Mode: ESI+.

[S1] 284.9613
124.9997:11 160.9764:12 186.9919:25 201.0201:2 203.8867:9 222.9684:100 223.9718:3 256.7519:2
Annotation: [M+H]+ of Tris(2-chloroethyl) phosphate (C6H12Cl3O4P); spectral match. O=P(OCCCl)(OCCCl)OCCCl. Belongs to Organic acids and derivatives > Organic phosphoric acids and derivatives. Elutes at 27.3 min.

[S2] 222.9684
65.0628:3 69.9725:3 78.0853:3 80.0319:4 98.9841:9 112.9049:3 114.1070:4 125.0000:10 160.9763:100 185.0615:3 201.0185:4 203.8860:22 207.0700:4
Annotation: Composition C4H10Cl2O4P+; not identified further. May be an in-source fragment. Elutes at 27.3 min.

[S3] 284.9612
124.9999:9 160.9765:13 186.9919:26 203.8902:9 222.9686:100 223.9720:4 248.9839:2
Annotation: Tris(2-chloroethyl) phosphate, C6H12Cl3O4P, [M+H]+, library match (level 2). SMILES O=P(OCCCl)(OCCCl)OCCCl. Belongs to Organic acids and derivatives > Organic phosphoric acids and derivatives. Elutes at 27.7 min.

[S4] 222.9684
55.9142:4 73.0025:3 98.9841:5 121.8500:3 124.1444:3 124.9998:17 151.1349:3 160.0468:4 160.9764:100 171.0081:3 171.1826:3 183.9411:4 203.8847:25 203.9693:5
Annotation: Composition C4H10Cl2O4P+; not identified further. May be an in-source fragment. Elutes at 28.3 min.

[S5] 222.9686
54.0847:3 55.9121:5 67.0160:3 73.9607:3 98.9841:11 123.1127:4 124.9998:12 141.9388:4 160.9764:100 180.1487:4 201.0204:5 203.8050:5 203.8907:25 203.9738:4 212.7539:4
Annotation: Composition C4H10Cl2O4P+; not identified further. May be an in-source fragment. Elutes at 27.7 min.

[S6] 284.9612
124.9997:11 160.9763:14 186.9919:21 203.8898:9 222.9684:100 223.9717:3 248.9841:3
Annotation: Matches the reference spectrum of Tris(2-chloroethyl) phosphate. Formula C6H12Cl3O4P, ion [M+H]+, structure O=P(OCCCl)(OCCCl)OCCCl. Compound class: Organic acids and derivatives / Organic phosphoric acids and derivatives. Elutes at 27.6 min.

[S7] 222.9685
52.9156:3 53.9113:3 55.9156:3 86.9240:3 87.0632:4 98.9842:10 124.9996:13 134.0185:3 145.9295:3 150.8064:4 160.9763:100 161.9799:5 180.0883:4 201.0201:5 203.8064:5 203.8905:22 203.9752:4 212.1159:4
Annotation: Composition C4H10Cl2O4P+; not identified further. May be an in-source fragment. Elutes at 27.5 min.

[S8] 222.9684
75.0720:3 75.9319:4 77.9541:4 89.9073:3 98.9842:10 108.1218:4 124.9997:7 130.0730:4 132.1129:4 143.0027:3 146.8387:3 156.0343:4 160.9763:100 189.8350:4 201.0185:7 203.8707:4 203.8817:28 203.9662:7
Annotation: Composition C4H10Cl2O4P+; not identified further. May be an in-source fragment. Elutes at 28.5 min.

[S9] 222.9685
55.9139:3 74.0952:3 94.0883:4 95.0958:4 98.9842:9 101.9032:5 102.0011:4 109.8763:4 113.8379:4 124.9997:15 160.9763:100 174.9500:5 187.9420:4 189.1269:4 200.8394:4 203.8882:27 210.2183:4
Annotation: Composition C4H10Cl2O4P+; not identified further. May be an in-source fragment. Elutes at 28.3 min.

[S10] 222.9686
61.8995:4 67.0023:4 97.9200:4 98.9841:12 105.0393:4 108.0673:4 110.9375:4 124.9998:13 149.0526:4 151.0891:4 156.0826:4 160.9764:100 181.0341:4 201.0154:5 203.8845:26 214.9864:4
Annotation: Composition C4H10Cl2O4P+; not identified further. May be an in-source fragment. Elutes at 28.7 min.

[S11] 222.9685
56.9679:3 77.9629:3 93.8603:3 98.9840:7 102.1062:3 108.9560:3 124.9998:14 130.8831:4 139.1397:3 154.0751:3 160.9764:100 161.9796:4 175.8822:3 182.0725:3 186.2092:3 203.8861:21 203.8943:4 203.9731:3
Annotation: Composition C4H10Cl2O4P+; not identified further. May be an in-source fragment. Elutes at 27.4 min.

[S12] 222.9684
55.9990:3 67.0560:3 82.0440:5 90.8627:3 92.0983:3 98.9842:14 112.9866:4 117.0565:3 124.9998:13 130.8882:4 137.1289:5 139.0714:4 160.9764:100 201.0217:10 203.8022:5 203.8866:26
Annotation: Composition C4H10Cl2O4P+; not identified further. May be an in-source fragment. Elutes at 28.0 min.

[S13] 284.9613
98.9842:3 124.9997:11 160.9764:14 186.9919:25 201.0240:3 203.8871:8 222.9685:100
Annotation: Level 2: Tris(2-chloroethyl) phosphate | C6H12Cl3O4P | [M+H]+ | O=P(OCCCl)(OCCCl)OCCCl. Belongs to Organic acids and derivatives > Organic phosphoric acids and derivatives. Elutes at 27.5 min.

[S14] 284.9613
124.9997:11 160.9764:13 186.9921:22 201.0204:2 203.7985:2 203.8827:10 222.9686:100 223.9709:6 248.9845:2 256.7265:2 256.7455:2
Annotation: [M+H]+, C6H12Cl3O4P, O=P(OCCCl)(OCCCl)OCCCl, Tris(2-chloroethyl) phosphate [level 2]. Compound class: Organic acids and derivatives / Organic phosphoric acids and derivatives. Elutes at 28.5 min.

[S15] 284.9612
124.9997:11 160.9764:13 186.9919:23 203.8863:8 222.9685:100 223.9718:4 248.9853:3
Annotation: Tris(2-chloroethyl) phosphate, C6H12Cl3O4P, [M+H]+, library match (level 2). SMILES P(=O)(OCCCl)(OCCCl)OCCCl. (Organic phosphoric acids and derivatives). Elutes at 27.4 min.

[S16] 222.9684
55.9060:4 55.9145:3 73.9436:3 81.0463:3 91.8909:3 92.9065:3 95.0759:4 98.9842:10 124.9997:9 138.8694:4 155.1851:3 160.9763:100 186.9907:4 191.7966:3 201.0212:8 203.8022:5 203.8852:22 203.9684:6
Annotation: Composition C4H10Cl2O4P+; not identified further. May be an in-source fragment. Elutes at 28.1 min.

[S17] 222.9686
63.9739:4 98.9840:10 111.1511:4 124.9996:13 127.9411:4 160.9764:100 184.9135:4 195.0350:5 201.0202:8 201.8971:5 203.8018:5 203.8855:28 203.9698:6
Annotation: Composition C4H10Cl2O4P+; not identified further. May be an in-source fragment. Elutes at 28.5 min.

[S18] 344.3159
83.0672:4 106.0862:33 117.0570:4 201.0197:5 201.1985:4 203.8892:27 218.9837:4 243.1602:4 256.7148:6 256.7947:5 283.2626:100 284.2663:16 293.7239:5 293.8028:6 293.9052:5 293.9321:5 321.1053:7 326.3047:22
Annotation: Fragments: 326.3047 C20H40NO2+, 283.2626 C18H35O2+, 106.0862 C4H12NO2+. Ion C20H42NO3+, likely [M+H]+ of C20H41NO3; structure open. Class: Fatty Acyls. Elutes at 27.7 min.
Ranked candidates for C20H41NO3 [M+H]+: N,N-bis(2-hydroxyethyl)hexadecanamide, CCCCCCCCCCCCCCCC(=O)N(CCO)CCO 0.43; not listed 0.57

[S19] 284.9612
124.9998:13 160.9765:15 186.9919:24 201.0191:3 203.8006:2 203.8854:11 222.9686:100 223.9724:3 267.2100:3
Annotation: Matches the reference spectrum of Tris(2-chloroethyl) phosphate. Formula C6H12Cl3O4P, ion [M+H]+, structure O=P(OCCCl)(OCCCl)OCCCl. Class: Organic phosphoric acids and derivatives. Elutes at 28.6 min.

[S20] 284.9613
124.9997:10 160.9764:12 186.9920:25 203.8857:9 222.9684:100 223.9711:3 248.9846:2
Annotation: Level 2: Tris(2-chloroethyl) phosphate | C6H12Cl3O4P | [M+H]+ | O=P(OCCCl)(OCCCl)OCCCl. Class: Organic acids and derivatives > Organic phosphoric acids and derivatives. Elutes at 28.1 min.

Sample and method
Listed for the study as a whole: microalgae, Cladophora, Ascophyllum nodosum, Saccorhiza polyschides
MS platform: LTQ Orbitrap
Strain: CCAP 211-21A
Material: microalgal culture extract
Extract: ethyl acetate
Project: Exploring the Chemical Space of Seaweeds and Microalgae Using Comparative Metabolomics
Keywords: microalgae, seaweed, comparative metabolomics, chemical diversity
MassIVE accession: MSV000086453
